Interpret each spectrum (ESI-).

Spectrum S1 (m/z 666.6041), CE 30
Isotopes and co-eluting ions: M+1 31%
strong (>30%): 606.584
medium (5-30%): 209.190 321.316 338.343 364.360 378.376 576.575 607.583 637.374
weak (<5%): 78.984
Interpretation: Composition C41H80NO5-; not identified further. Likely class: Sphingolipids. Confidence 0.99. Elutes at 1078 s.
Assigned peaks: 209.190: C14H25O-; 321.316: C22H41O-; 338.343: C22H44NO-; 606.584: C39H76NO3- (loss of C2H4O2)

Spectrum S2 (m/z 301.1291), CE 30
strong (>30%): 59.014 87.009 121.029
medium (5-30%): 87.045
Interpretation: Composition C14H21O7-; not identified further. Confidence 0.95. Elutes at 1082 s.
Assigned peaks: 59.014: C2H3O2-; 87.009: C3H3O3-; 87.045: C4H7O2-; 121.029: C7H5O2-

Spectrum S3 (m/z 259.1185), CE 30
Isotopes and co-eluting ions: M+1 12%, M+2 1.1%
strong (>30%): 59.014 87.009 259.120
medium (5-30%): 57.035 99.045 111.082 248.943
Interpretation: Composition C12H19O6-; not identified further. Confidence 1.00. Elutes at 1080 s.
Assigned peaks: 57.035: C3H5O-; 59.014: C2H3O2-; 87.009: C3H3O3-; 99.045: C5H7O2-; 111.082: C7H11O-; 259.120: C12H19O6- (precursor)

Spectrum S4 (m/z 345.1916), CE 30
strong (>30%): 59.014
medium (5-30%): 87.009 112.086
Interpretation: Composition C17H29O7-; not identified further. Confidence 0.96. Elutes at 1080 s.
Assigned peaks: 59.014: C2H3O2-; 87.009: C3H3O3-

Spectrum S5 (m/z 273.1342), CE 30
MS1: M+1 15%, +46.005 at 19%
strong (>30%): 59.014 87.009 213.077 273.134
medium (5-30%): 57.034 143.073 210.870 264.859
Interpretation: Composition C13H21O6-; not identified further. Confidence 1.00. Elutes at 1081 s.
Assigned peaks: 57.034: C3H5O-; 59.014: C2H3O2-; 87.009: C3H3O3-; 213.077: C10H13O5- (loss of C3H8O); 273.134: C13H21O6- (precursor)

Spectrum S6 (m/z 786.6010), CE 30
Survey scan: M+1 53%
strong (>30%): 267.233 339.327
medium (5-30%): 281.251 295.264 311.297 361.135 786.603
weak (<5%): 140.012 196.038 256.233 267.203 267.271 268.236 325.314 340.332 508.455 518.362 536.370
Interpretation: Level 3: PE 17:1_22:0 | C44H86NO8P | [M-H]-. Elutes at 1080 s.
Assigned peaks: 267.233: C17H31O2-; 295.264: C19H35O2-; 339.327: C22H43O2-; 786.603: C44H85NO8P- (precursor)

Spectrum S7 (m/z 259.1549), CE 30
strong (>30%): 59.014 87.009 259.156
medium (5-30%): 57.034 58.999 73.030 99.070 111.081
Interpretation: Composition C13H23O5-; not identified further. Confidence 1.00. Elutes at 1077 s.
Assigned peaks: 57.034: C3H5O-; 59.014: C2H3O2-; 73.030: C3H5O2-; 87.009: C3H3O3-; 111.081: C7H11O-; 259.156: C13H23O5- (precursor)

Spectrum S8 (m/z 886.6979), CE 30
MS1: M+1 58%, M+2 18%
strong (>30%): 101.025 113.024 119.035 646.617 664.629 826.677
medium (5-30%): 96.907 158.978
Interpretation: C50H96NO11-; most likely C48H93NO9 as [M+CH3COO]-. No structure assigned. Likely class: Sphingolipids. Confidence 0.95. Elutes at 1080 s.
Assigned peaks: 101.025: C4H5O3-; 113.024: C5H5O3-; 119.035: C4H7O4-; 158.978: CH3O9-; 826.677: C48H92NO9- (loss of C2H4O2)

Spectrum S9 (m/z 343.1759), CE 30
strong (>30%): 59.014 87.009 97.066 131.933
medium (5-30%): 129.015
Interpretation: Composition C17H27O7-; not identified further. Confidence 0.94. Elutes at 1076 s.
Assigned peaks: 59.014: C2H3O2-; 87.009: C3H3O3-; 97.066: C6H9O-

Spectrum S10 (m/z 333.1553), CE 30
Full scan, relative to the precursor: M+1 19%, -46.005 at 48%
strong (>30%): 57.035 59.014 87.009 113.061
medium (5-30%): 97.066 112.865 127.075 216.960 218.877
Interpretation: Composition C15H25O8-; not identified further. Confidence 0.98. Elutes at 1079 s.
Assigned peaks: 57.035: C3H5O-; 59.014: C2H3O2-; 87.009: C3H3O3-; 97.066: C6H9O-; 113.061: C6H9O2-

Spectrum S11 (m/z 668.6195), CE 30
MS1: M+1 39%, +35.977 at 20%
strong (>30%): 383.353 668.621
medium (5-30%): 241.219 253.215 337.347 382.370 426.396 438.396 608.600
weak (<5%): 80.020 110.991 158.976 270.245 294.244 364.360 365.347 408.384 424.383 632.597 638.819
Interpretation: Composition C41H82NO5-; not identified further. Likely class: Sphingolipids. Confidence 1.00. Elutes at 1078 s.
Assigned peaks: 294.244: C18H32NO2-; 337.347: C23H45O-; 382.370: C24H48NO2-; 383.353: C24H47O3-; 408.384: C26H50NO2-; 426.396: C26H52NO3-; 438.396: C27H52NO3-; 608.600: C39H78NO3- (loss of C2H4O2); 632.597: C41H78NO3- (loss of 2 H2O); 668.621: C41H82NO5- (precursor)

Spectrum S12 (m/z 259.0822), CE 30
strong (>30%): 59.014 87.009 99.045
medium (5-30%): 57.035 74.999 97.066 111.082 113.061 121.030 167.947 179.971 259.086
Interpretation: Composition C11H15O7-; not identified further. Confidence 0.99. Elutes at 1082 s.
Assigned peaks: 57.035: C3H5O-; 59.014: C2H3O2-; 87.009: C3H3O3-; 97.066: C6H9O-; 99.045: C5H7O2-; 111.082: C7H11O-; 113.061: C6H9O2-; 121.030: C7H5O2-

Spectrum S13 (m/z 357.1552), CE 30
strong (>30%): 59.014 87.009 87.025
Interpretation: Composition C17H25O8-; not identified further. Confidence 0.92. Elutes at 1078 s.
Assigned peaks: 59.014: C2H3O2-; 87.009: C3H3O3-

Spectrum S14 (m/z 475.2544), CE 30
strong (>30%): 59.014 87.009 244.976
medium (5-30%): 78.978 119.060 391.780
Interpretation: Composition C23H39O10-; not identified further. This ion alone may not settle the call. Confidence 0.92. Elutes at 1076 s.
Assigned peaks: 59.014: C2H3O2-; 87.009: C3H3O3-

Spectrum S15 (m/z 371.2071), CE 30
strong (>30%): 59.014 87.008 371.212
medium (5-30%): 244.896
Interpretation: Composition C19H31O7-; not identified further. Confidence 0.96. Elutes at 1081 s.
Assigned peaks: 59.014: C2H3O2-; 87.008: C3H3O3-; 371.212: C19H31O7- (precursor)

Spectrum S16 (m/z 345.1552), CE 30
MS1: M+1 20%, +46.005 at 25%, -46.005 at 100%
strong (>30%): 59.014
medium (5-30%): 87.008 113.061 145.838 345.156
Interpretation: Composition C16H25O8-; not identified further. Confidence 0.93. Elutes at 1079 s.
Assigned peaks: 59.014: C2H3O2-; 87.008: C3H3O3-; 113.061: C6H9O2-; 345.156: C16H25O8- (precursor)

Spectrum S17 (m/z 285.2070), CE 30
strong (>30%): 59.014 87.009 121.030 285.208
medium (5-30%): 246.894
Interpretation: Composition C16H29O4-; not identified further. Confidence 1.00. Elutes at 1081 s.
Assigned peaks: 59.014: C2H3O2-; 87.009: C3H3O3-; 121.030: C7H5O2-; 285.208: C16H29O4- (precursor)

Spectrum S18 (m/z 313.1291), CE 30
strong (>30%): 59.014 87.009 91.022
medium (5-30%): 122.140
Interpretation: Composition C15H21O7-; not identified further. This ion alone may not settle the call. Confidence 0.91. Elutes at 1077 s.
Assigned peaks: 59.014: C2H3O2-; 87.009: C3H3O3-

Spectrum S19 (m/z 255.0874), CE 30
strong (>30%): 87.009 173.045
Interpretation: Composition C12H15O6-; not identified further. Confidence 0.97. Elutes at 1080 s.
Assigned peaks: 87.009: C3H3O3-; 173.045: C7H9O5- (loss of C5H6O)

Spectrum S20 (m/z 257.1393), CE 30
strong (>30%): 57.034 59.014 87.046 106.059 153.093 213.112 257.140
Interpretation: Composition C13H21O5-; not identified further. Confidence 0.99. Elutes at 1080 s.
Assigned peaks: 57.034: C3H5O-; 59.014: C2H3O2-; 87.046: C4H7O2-; 153.093: C9H13O2-; 213.112: C11H17O4- (loss of C2H4O); 257.140: C13H21O5- (precursor)

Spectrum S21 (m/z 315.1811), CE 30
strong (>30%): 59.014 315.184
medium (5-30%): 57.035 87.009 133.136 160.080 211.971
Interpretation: Composition C16H27O6-; not identified further. Confidence 0.99. Elutes at 1081 s.
Assigned peaks: 57.035: C3H5O-; 59.014: C2H3O2-; 87.009: C3H3O3-; 315.184: C16H27O6- (precursor)

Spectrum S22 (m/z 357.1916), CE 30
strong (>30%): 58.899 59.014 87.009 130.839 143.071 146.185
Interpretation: Composition C18H29O7-; not identified further. Confidence 0.99. Elutes at 1079 s.
Assigned peaks: 59.014: C2H3O2-; 87.009: C3H3O3-; 143.071: C7H11O3-

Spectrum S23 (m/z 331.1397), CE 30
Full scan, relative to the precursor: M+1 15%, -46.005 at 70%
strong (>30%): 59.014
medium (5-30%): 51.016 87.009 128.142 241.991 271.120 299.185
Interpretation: Composition C15H23O8-; not identified further. Confidence 0.99. Elutes at 1079 s.
Assigned peaks: 59.014: C2H3O2-; 87.009: C3H3O3-

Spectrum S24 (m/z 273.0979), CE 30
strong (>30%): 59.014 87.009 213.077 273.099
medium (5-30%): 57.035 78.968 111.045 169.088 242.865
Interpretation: Composition C12H17O7-; not identified further. Confidence 0.99. Elutes at 1077 s.
Assigned peaks: 57.035: C3H5O-; 59.014: C2H3O2-; 87.009: C3H3O3-; 111.045: C6H7O2-; 169.088: C9H13O3-; 213.077: C10H13O5- (loss of C2H4O2); 273.099: C12H17O7- (precursor)

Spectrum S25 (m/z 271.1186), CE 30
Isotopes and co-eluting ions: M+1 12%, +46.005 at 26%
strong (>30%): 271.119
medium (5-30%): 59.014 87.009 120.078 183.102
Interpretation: Composition C13H19O6-; not identified further. Confidence 0.97. Elutes at 1077 s.
Assigned peaks: 59.014: C2H3O2-; 87.009: C3H3O3-; 183.102: C10H15O3- (loss of C3H4O3); 271.119: C13H19O6- (precursor)

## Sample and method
MS platform: Thermo Orbitrap ID-X Tribrid
Method: negative mode lipidomics, C18
Run type: pooled QC
Sample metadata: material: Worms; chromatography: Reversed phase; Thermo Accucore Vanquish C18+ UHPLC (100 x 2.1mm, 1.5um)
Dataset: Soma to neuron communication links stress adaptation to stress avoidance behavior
